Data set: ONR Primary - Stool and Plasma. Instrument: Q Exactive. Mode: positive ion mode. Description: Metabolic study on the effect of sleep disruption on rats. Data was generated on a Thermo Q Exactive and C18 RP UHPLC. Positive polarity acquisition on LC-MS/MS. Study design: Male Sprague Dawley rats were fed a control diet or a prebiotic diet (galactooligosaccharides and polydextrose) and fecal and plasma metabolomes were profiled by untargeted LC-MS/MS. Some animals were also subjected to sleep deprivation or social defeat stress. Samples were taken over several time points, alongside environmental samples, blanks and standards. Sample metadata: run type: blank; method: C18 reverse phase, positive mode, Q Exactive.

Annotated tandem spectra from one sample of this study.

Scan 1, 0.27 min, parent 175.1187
dominant (>50%): 60.0564,70.0658 [C4H8N+ loss of C2H7N3O2],116.0708 [C5H10NO2+ (piece *CCCC(N)C(=O)O)],175.1188 [C6H15N4O2+ (precursor)]. major (15-50%): 130.0975 [C5H12N3O+ loss of CH3NO],158.0923 [C6H12N3O2+ loss of NH3]. minor (4-15%): 72.0814 [C4H10N+ loss of C2H5N3O2],112.0871 [C5H10N3+ loss of CH5NO2],157.1082 [C6H13N4O+ loss of H2O].
Result: Putatively Arginine (C6H14N4O2, [M+H]+): N=C(N)NCCCC(N)C(=O)O Regioisomers cannot be ruled out by MS2.

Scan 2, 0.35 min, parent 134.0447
dominant (>50%): 74.0242 [C2H4NO2+ loss of C2H4O2],88.0398 [C3H6NO2+ loss of CH2O2]. minor (4-15%): 56.9655,87.0557,102.0917,116.0343 [C4H6NO3+ loss of H2O],116.9861. trace (<4%): 98.9757,119.0183,134.0445 [C4H8NO4+ (precursor)].
Result: Best structure, with high confidence: Aspartic acid, NC(CC(=O)O)C(=O)O (C4H7NO4, [M+H]+). Confidence 0.93.
Ranked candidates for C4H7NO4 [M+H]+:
- 0.93 Aspartic acid, NC(CC(=O)O)C(=O)O
- 0.07 none of these

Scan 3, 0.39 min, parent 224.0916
dominant (>50%): 87.0445 [C4H7O2+ loss of C7H7NO2],138.0549 [C7H8NO2+ loss of C4H6O2],224.0916 [C11H14NO4+ (precursor)]. minor (4-15%): 138.0911 [C8H12NO+ loss of C3H2O3].
Result: C11H14NO4+; most likely C11H13NO4 as [M+H]+. No structure assigned. Confidence 0.85.

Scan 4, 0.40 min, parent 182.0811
dominant (>50%): 87.0445 [C4H7O2+ loss of C5H5NO],96.0448 [C5H6NO+ loss of C4H6O2],182.0809 [C9H12NO3+ (precursor)]. minor (4-15%): 56.9655,57.0342 [C3H5O+ loss of C6H7NO2],98.9755,110.0125,116.9855,119.0180,123.0443 [C7H7O2+ loss of C2H5NO],128.0229,134.9963,136.0757 [C8H10NO+ loss of CH2O2],159.0129,164.0707 [C9H10NO2+ loss of H2O],165.0547 [C9H9O3+ loss of NH3]. trace (<4%): 73.0289,85.0290,97.0288,128.9860,177.0063.
Result: Ion formula C9H12NO3+; adduct and structure open. Confidence 1.00.
Ranked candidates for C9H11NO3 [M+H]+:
- 0.06 4-(4-oxo-1-pyridinyl)butanoic acid, O=C(O)CCCn1ccc(=O)cc1
- 0.04 4-(2-oxo-1-pyridinyl)butanoic acid, O=C(O)CCCn1ccccc1=O
- 0.04 O=C([O-])CCC[n+]1cccc(O)c1 (in silico)
- 0.86 none of these

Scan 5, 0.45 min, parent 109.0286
dominant (>50%): 81.0340 [C5H5O+ loss of CO],109.0287 [C6H5O2+ (precursor)]. minor (4-15%): 53.0394 [C4H5+ loss of C2O2],67.9355,105.0036. trace (<4%): 81.0704.
Result: Ion formula C6H5O2+; adduct and structure open. Confidence 1.00.
Ranked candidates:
- 0.27 1,4-benzoquinone, O=C1C=CC(=O)C=C1 as [M+H]+
- 0.10 5-Hydroxymethyl-2-furancarboxaldehyde, O=Cc1ccc(CO)o1 as [M+H-H2O]+
- 0.06 1,2-Benzoquinone, O=C1C=CC=CC1=O as [M+H]+
- 0.57 none of these

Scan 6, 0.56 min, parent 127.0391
dominant (>50%): 85.0289 [C4H5O2+ loss of C2H2O],109.0287 [C6H5O2+ loss of H2O],127.0391 [C6H7O3+ (precursor)]. major (15-50%): 81.0341 [C5H5O+ loss of CH2O2],81.0704. minor (4-15%): 53.0394 [C4H5+ loss of C2H2O3],56.9656,57.0343 [C3H5O+ loss of C3H2O2],67.9356,71.0497 [C4H7O+ loss of C2O2],79.0546,83.0496 [C5H7O+ loss of CO2],84.9603,85.0651,109.0650. trace (<4%): 55.0186,69.0341 [C4H5O+ loss of C2H2O2],99.0444,102.9705,110.0322,120.9809.
Result: Ion formula C6H7O3+; adduct and structure open. Confidence 1.00.

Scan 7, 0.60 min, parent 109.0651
dominant (>50%): 81.0341 [C5H5O+ loss of C2H4],109.0651 [C7H9O+ (precursor)]. major (15-50%): 53.0394 [C4H5+ loss of C3H4O],67.0549 [C5H7+ loss of C2H2O],79.0549 [C6H7+ loss of CH2O],81.0704 [C6H9+ loss of CO],87.0045. minor (4-15%): 67.9355,72.9377,91.0547 [C7H7+ loss of H2O],94.0416 [C6H6O+•],96.0099,107.0493. trace (<4%): 65.0394,68.9435,77.9995,86.9933,95.0496,105.0037.
Result: C7H9O+; most likely C7H8O as [M+H]+. No structure assigned. Confidence 0.94.
Ranked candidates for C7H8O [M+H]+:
- 0.06 2-Allylfuran, C=CCc1ccco1
- 0.04 3-prop-2-enylfuran, C=CCc1ccoc1
- 0.90 none of these

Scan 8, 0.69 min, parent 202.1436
dominant (>50%): 86.0606 [C4H8NO+ loss of C6H12O2],184.1331 [C10H18NO2+ loss of H2O]. major (15-50%): 87.0446 [C4H7O2+ loss of C6H13NO],116.1072 [C6H14NO+ loss of C4H6O2],202.1434 [C10H20NO3+ (precursor)]. minor (4-15%): 56.9655,74.9070,81.0705 [C6H9+ loss of C4H11NO3],98.0606 [C5H8NO+ loss of C5H12O2],100.0761 [C5H10NO+ loss of C5H10O2],156.1389 [C9H18NO+ loss of CH2O2],166.1228 [C10H16NO+ loss of 2 H2O]. trace (<4%): 63.9446.
Result: C10H20NO3+; most likely C10H19NO3 as [M+H]+. No structure assigned. Confidence 0.90.

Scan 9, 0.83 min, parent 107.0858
dominant (>50%): 79.0548 [C6H7+ loss of C2H4],91.0547 [C7H7+ loss of CH4],107.0858 [C8H11+ (precursor)]. major (15-50%): 95.0496,97.0080,105.0702. minor (4-15%): 53.0394 [C4H5+ loss of C4H6],65.0392 [C5H5+ loss of C3H6],105.0452. trace (<4%): 67.0549,80.0581.
Result: Ion formula C8H11+; adduct and structure open. Confidence 1.00.
Ranked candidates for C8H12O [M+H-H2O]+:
- 0.07 2,5-dimethylcyclohexa-2,4-dien-1-ol, CC1=CC=C(C)C(O)C1
- 0.06 1,5-dimethylcyclohexa-2,4-dien-1-ol, CC1=CC=CC(C)(O)C1
- 0.05 1,4-dimethylcyclohexa-2,4-dien-1-ol, CC1=CCC(C)(O)C=C1
- 0.82 none of these

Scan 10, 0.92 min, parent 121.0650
dominant (>50%): 121.0650 [C8H9O+ (precursor)]. major (15-50%): 91.0547 [C7H7+ loss of CH2O],93.0704 [C7H9+ loss of CO],95.0496 [C6H7O+ loss of C2H2],97.0080,103.0546 [C8H7+ loss of H2O]. minor (4-15%): 84.9603,116.9666. trace (<4%): 53.0393 [C4H5+ loss of C4H4O],55.0187 [C3H3O+ loss of C5H6],78.9977,94.0736,99.0038,105.0450.
Result: Ion formula C8H9O+; adduct and structure open. Confidence 1.00.

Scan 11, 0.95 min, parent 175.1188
dominant (>50%): 60.0564,70.0658 [C4H8N+ loss of C2H7N3O2],116.0709 [C5H10NO2+ (piece *CCCC(N)C(=O)O)],175.1189 [C6H15N4O2+ (precursor)]. major (15-50%): 125.0027,130.0974 [C5H12N3O+ loss of CH3NO],158.0927 [C6H12N3O2+ loss of NH3]. minor (4-15%): 58.0485,72.0817 [C4H10N+ loss of C2H5N3O2],109.9343,112.0872 [C5H10N3+ loss of CH5NO2],152.9989,157.1089 [C6H13N4O+ loss of H2O].
Result: Neutral formula C6H14N4O2 ([M+H]+); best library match Arginine, SMILES N=C(N)NCCCC(N)C(=O)O.

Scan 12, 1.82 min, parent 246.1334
dominant (>50%): 182.1174 [C10H16NO2+ loss of CH2O2 + H2O],186.1123 [C9H16NO3+ loss of C2H4O2]. major (15-50%): 140.1069 [C8H14NO+ loss of C3H6O4],156.1385 [C9H18NO+ loss of C2H2O4],200.1282 [C10H18NO3+ loss of CH2O2],246.1331 [C11H20NO5+ (precursor)]. minor (4-15%): 70.0294 [C3H4NO+ loss of C8H16O4],76.0598,88.0397 [C3H6NO2+ loss of C8H14O3],95.0857 [C7H11+ loss of C4H9NO5],129.1153,130.1230 [C7H16NO+ loss of C4H4O4],141.1100. trace (<4%): 52.0031.
Result: C11H20NO5+; most likely C11H19NO5 as [M+H]+. No structure assigned. Confidence 0.99.

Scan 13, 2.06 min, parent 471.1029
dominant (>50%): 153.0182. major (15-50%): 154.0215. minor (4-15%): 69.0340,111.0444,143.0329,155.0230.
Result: Unassigned.

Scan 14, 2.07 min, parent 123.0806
dominant (>50%): 123.0806 [C8H11O+ (precursor)]. major (15-50%): 67.0549 [C5H7+ loss of C3H4O],95.0860 [C7H11+ loss of CO]. minor (4-15%): 79.0549 [C6H7+ loss of C2H4O],81.0705 [C6H9+ loss of C2H2O],93.0703 [C7H9+ loss of CH2O],95.0496 [C6H7O+ loss of C2H4],97.0078,100.0249,105.0702 [C8H9+ loss of H2O]. trace (<4%): 55.0186 [C3H3O+ loss of C5H8],55.0551 [C4H7+ loss of C4H4O],56.9655,57.0343 [C3H5O+ loss of C5H6],72.9377,79.0183 [C5H3O+ loss of C3H8],81.0342 [C5H5O+ loss of C3H6],88.0237,90.9482,94.0736,96.0896,105.0337,118.0350.
Result: Ion formula C8H11O+; adduct and structure open. Confidence 1.00.

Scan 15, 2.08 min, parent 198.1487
dominant (>50%): 86.0605 [C4H8NO+ loss of C7H12O],198.1486 [C11H20NO2+ (precursor)]. major (15-50%): 151.0388. minor (4-15%): 73.0291 [C3H5O2+ loss of C8H15N],95.0861 [C7H11+ loss of C4H9NO2],98.0604 [C5H8NO+ loss of C6H12O],100.0760 [C5H10NO+ loss of C6H10O],125.0598 [C7H9O2+ loss of C4H11N],152.0423,174.9850,179.0698,180.0740. trace (<4%): 69.0704 [C5H9+ loss of C6H11NO2],71.0863,112.0757 [C6H10NO+ loss of C5H10O],175.0293,180.1376.
Result: Ion formula C11H20NO2+; adduct and structure open. Confidence 0.95.
Ranked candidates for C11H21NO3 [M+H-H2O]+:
- 0.12 GABA-C7:0, CCCCCCC(=O)NCCCC(=O)O (in silico)
- 0.88 none of these

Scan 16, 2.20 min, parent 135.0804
dominant (>50%): 135.0805 [C9H11O+ (precursor)]. major (15-50%): 55.9352,79.0548 [C6H7+ loss of C3H4O],91.0547 [C7H7+ loss of C2H4O],107.0494 [C7H7O+ loss of C2H4],107.0856 [C8H11+ loss of CO]. minor (4-15%): 53.9400,55.0186 [C3H3O+ loss of C6H8],72.9378,80.0581,81.0342 [C5H5O+ loss of C4H6],90.9484,93.0705 [C7H9+ loss of C2H2O],95.0494 [C6H7O+ loss of C3H4],97.0079,105.0705 [C8H9+ loss of CH2O],109.0649 [C7H9O+ loss of C2H2],117.0702 [C9H9+ loss of H2O],117.9601,125.9617,126.9555.
Result: Ion formula C9H11O+; adduct and structure open. Confidence 1.00.
Ranked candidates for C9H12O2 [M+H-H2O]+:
- 0.05 3a-hydroxy-5,6,7,7a-tetrahydro-4H-inden-1-one, O=C1C=CC2(O)CCCCC12
- 0.03 7-hydroxy-3a,4,5,6,7,7a-hexahydroinden-1-one, O=C1C=CC2CCCC(O)C12
- 0.03 3-(cyclohexen-1-yl)prop-2-enoic acid, O=C(O)C=CC1=CCCCC1
- 0.89 none of these

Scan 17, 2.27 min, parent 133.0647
dominant (>50%): 105.0702 [C8H9+ loss of CO],133.0649 [C9H9O+ (precursor)]. minor (4-15%): 72.9379,74.0243,79.0549 [C6H7+ loss of C3H2O],91.0548 [C7H7+ loss of C2H2O],103.0548 [C8H7+ loss of CH2O],106.0736. trace (<4%): 55.0187,74.9382,95.0497.
Result: Ion formula C9H9O+; adduct and structure open. May be an in-source fragment. Confidence 1.00.

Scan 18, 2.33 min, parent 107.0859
dominant (>50%): 79.0548 [C6H7+ loss of C2H4],91.0547 [C7H7+ loss of CH4],97.0080,107.0858 [C8H11+ (precursor)]. major (15-50%): 95.0495,105.0702. minor (4-15%): 65.0393 [C5H5+ loss of C3H6],67.0549 [C5H7+ loss of C3H4],71.9299,78.9976,105.0451. trace (<4%): 72.9379,80.0580.
Result: Ion formula C8H11+; adduct and structure open. Confidence 1.00.
Ranked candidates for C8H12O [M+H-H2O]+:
- 0.07 2,5-dimethylcyclohexa-2,4-dien-1-ol, CC1=CC=C(C)C(O)C1
- 0.06 1,5-dimethylcyclohexa-2,4-dien-1-ol, CC1=CC=CC(C)(O)C1
- 0.05 1,4-dimethylcyclohexa-2,4-dien-1-ol, CC1=CCC(C)(O)C=C1
- 0.82 none of these

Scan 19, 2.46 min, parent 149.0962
dominant (>50%): 121.0650 [C8H9O+ loss of C2H4],149.0961 [C10H13O+ (precursor)]. major (15-50%): 91.0547 [C7H7+ loss of C3H6O],93.0702 [C7H9+ loss of C3H4O],107.9506,109.0653 [C7H9O+ loss of C3H4],121.1013 [C9H13+ loss of CO],125.9611,130.9665,131.0857 [C10H11+ loss of H2O]. minor (4-15%): 55.0186 [C3H3O+ loss of C7H10],69.0342 [C4H5O+ loss of C6H8],71.9301,79.0548 [C6H7+ loss of C4H6O],89.9403,90.9034,103.0546 [C8H7+ loss of C2H6O],105.0703 [C8H9+ loss of C2H4O],107.0492 [C7H7O+ loss of C3H6],107.0860 [C8H11+ loss of C2H2O],119.0857 [C9H11+ loss of CH2O],121.0285,122.0194,122.0682. trace (<4%): 56.9655,95.0493 [C6H7O+ loss of C4H6],99.0036,116.9665.
Result: Ion formula C10H13O+; adduct and structure open. Confidence 1.00.

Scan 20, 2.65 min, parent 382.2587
dominant (>50%): 382.2588 [C21H36NO5+ (precursor)]. minor (4-15%): 91.0547 [C7H7+],94.0657 [C6H8N+],105.0702 [C8H9+],230.1754 [C12H24NO3+ loss of C9H12O2],244.1911 [C13H26NO3+ loss of C8H10O2],328.2266,346.2373 [C21H32NO3+ loss of 2 H2O],364.2484 [C21H34NO4+ loss of H2O]. trace (<4%): 74.0606 [C3H8NO+],82.0656 [C5H8N+],95.0859 [C7H11+],116.0709 [C5H10NO2+],117.0699 [C9H9+],121.0651 [C8H9O+],133.0648 [C9H9O+],142.1223 [C8H16NO+],153.0182 [C7H5O4+],194.1542 [C12H20NO+ loss of C9H16O4],208.1696 [C13H22NO+ loss of C8H14O4],212.1642 [C12H22NO2+ loss of C9H14O3],214.1805 [C12H24NO2+ loss of C9H12O3],224.1640 [C13H22NO2+ loss of C8H14O3],226.1808 [C13H24NO2+ loss of C8H12O3],242.1750 [C13H24NO3+ loss of C8H12O2],260.1860 [C13H26NO4+ loss of C8H10O],310.2158,365.2500.
Result: Ion formula C21H36NO5+; adduct and structure open. Confidence 1.00.

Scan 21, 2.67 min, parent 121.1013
dominant (>50%): 93.0704 [C7H9+ loss of C2H4],121.1014 [C9H13+ (precursor)]. major (15-50%): 79.0549 [C6H7+ loss of C3H6],91.0548 [C7H7+ loss of C2H6],95.0499,97.0080,103.0546,105.0702 [C8H9+ loss of CH4]. minor (4-15%): 55.0186,67.0549 [C5H7+ loss of C4H6],78.9977,84.9602,94.0736,99.0037,104.0093,116.9665,119.0858. trace (<4%): 53.0395,55.0551 [C4H7+ loss of C5H6],62.9299,65.0394,105.0450.
Result: Ion formula C9H13+; adduct and structure open. Confidence 1.00.

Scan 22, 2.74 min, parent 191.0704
dominant (>50%): 131.0493 [C9H7O+ loss of C2H4O2],176.0468 [C10H8O3+•],191.0701 [C11H11O3+ (precursor)]. major (15-50%): 103.0547 [C8H7+ loss of C3H4O3],118.0415 [C8H6O+•],130.0416 [C9H6O+•],131.0856. minor (4-15%): 91.0551 [C7H7+ loss of C4H4O3],93.0704 [C7H9+ loss of C4H2O3],105.0702 [C8H9+ loss of C3H2O3],107.0861 [C8H11+ loss of C3O3],117.0702 [C9H9+ loss of C2H2O3],133.1014,135.0808 [C9H11O+ loss of C2O2],139.9829,145.0642 [C10H9O+ loss of CH2O2],145.1011,146.0361,147.1169,148.0517 [C9H8O2+•],149.1311,163.0752 [C10H11O2+ loss of CO],167.9771,173.0595 [C11H9O2+ loss of H2O],173.0961,173.1327. trace (<4%): 79.0549 [C6H7+ loss of C5H4O3].
Result: Ion formula C11H11O3+; adduct and structure open. Confidence 1.00.
